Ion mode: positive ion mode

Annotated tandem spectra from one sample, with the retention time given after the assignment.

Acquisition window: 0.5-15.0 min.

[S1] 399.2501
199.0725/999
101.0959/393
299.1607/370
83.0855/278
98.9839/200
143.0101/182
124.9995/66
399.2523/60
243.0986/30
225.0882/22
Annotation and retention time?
[M+H]+, C18H39O7P, O(CCOCCCC)P(=O)(OCCOCCCC)OCCOCCCC, Tri(butoxyethyl)phosphate [level 2]. (Organic phosphoric acids and derivatives). RT 624 s.
Peak formulas, by exact mass: 83.0855 = C6H11+ | 98.9839 = H4O4P+ | 101.0959 = C6H13O+ | 124.9995 = C2H6O4P+ | 143.0101 = C2H8O5P+ | 199.0725 = C6H16O5P+ | 225.0882 = C8H18O5P+ (C10H22O2 lost) | 243.0986 = C8H20O6P+ (C10H20O lost) | 299.1607 = C12H28O6P+ (C6H12O lost) | 399.2523 = precursor

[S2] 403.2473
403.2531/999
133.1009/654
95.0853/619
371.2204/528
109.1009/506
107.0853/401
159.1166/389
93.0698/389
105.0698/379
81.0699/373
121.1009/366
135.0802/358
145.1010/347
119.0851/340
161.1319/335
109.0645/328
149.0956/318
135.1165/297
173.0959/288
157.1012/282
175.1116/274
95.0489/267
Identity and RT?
Formula only (level 4): C24H34O5, [M+H]+. RT 630 s.
Peak formulas, by exact mass: 81.0699 = C6H9+ | 93.0698 = C7H9+ | 95.0489 = C6H7O+ | 95.0853 = C7H11+ | 105.0698 = C8H9+ | 107.0853 = C8H11+ | 109.0645 = C7H9O+ | 109.1009 = C8H13+ | 119.0851 = C9H11+ | 121.1009 = C9H13+ | 135.0802 = C9H11O+ | 135.1165 = C10H15+ | 149.0956 = C10H13O+ | 157.1012 = C12H13+ | 159.1166 = C12H15+ | 161.1319 = C12H17+ | 173.0959 = C12H13O+ | 175.1116 = C12H15O+ | 371.2204 = C23H31O4+ (CH4O lost)

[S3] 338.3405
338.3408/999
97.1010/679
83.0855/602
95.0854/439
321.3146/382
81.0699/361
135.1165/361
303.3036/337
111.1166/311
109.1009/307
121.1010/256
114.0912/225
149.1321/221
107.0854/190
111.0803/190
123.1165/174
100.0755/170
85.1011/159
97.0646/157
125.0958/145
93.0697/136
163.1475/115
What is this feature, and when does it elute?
[M+H]+ of FA 22:1 amide, C22H43NO; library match, given at the level the spectrum supports. Class: fatty acid amide. RT 741 s.
Peak formulas, by exact mass: 81.0699 = C6H9+ | 83.0855 = C6H11+ | 85.1011 = C6H13+ | 93.0697 = C7H9+ | 95.0854 = C7H11+ | 97.0646 = C6H9O+ | 97.1010 = C7H13+ | 100.0755 = C5H10NO+ | 107.0854 = C8H11+ | 109.1009 = C8H13+ | 111.0803 = C7H11O+ | 111.1166 = C8H15+ | 114.0912 = C6H12NO+ | 121.1010 = C9H13+ | 123.1165 = C9H15+ | 125.0958 = C8H13O+ | 135.1165 = C10H15+ | 149.1321 = C11H17+ (C11H27NO lost) | 163.1475 = C12H19+ (C10H25NO lost) | 303.3036 = C22H39+ (H2O + NH3 lost) | 321.3146 = C22H41O+ (NH3 lost) | 338.3408 = precursor

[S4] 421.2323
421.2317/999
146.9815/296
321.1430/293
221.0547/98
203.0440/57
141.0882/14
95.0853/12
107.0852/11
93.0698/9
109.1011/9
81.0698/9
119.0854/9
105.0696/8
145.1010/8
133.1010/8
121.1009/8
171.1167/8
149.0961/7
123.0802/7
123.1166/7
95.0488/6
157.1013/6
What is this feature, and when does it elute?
C18H39O7P, seen as [M+Na]+. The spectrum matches Tri(butoxyethyl)phosphate, CCCCOCCOP(=O)(OCCOCCCC)OCCOCCCC (MSI level 2). RT 624 s.
Peak formulas, by exact mass: 141.0882 = C6H14NaO2+ | 146.9815 = C2H5NaO4P+ | 203.0440 = C6H13NaO4P+ | 221.0547 = C6H15NaO5P+ | 321.1430 = C12H27NaO6P+ (C6H12O lost) | 421.2317 = precursor

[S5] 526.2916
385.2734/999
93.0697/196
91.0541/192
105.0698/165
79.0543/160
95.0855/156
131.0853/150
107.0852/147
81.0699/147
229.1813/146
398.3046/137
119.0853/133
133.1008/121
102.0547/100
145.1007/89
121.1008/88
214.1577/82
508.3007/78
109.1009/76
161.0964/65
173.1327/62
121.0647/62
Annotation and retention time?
Level 3: LPE 22:6 | C27H44NO7P | [M+H]+. RT 595 s.
Peak formulas, by exact mass: 79.0543 = C6H7+ | 81.0699 = C6H9+ | 91.0541 = C7H7+ | 93.0697 = C7H9+ | 95.0855 = C7H11+ | 102.0547 = C4H8NO2+ | 105.0698 = C8H9+ | 107.0852 = C8H11+ | 109.1009 = C8H13+ | 119.0853 = C9H11+ | 121.0647 = C8H9O+ | 121.1008 = C9H13+ | 131.0853 = C10H11+ | 161.0964 = C11H13O+ | 173.1327 = C13H17+ | 214.1577 = C15H20N+ | 229.1813 = C16H23N+• | 385.2734 = C25H37O3+ (C2H8NO4P lost) | 398.3046 = C26H40NO2+ (CH5O5P lost)

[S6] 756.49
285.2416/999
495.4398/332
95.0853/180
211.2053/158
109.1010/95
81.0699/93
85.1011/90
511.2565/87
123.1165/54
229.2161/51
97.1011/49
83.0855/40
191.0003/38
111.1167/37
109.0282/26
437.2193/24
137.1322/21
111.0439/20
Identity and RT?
[M+NH4]+ of SQDG 14:0_14:0, C37H70O12S (rule-based lipid annotation). RT 783 s.
Peak formulas, by exact mass: 81.0699 = C6H9+ | 85.1011 = C6H13+ | 95.0853 = C7H11+ | 97.1011 = C7H13+ | 109.1010 = C8H13+ | 123.1165 = C9H15+ | 211.2053 = C14H27O+ | 229.2161 = C14H29O2+ | 285.2416 = C17H33O3+ | 495.4398 = C31H59O4+ | 511.2565 = C23H43O10S+

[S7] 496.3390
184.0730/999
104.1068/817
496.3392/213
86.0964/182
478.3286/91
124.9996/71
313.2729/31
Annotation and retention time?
Lipid: LPC 16:0 (C24H50NO7P, [M+H]+). RT 613 s.
Peak formulas, by exact mass: 86.0964 = C5H12N+ | 104.1068 = C5H14NO+ | 124.9996 = C2H6O4P+ | 184.0730 = C5H15NO4P+ | 478.3286 = C24H49NO6P+ (H2O lost) | 496.3392 = precursor

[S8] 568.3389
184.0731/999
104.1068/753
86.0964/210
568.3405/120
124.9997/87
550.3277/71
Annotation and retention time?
[M+H]+ of LPC 22:6, C30H50NO7P (rule-based lipid annotation). RT 600 s.
Peak formulas, by exact mass: 86.0964 = C5H12N+ | 104.1068 = C5H14NO+ | 124.9997 = C2H6O4P+ | 184.0731 = C5H15NO4P+ | 550.3277 = C30H49NO6P+ (H2O lost) | 568.3405 = precursor
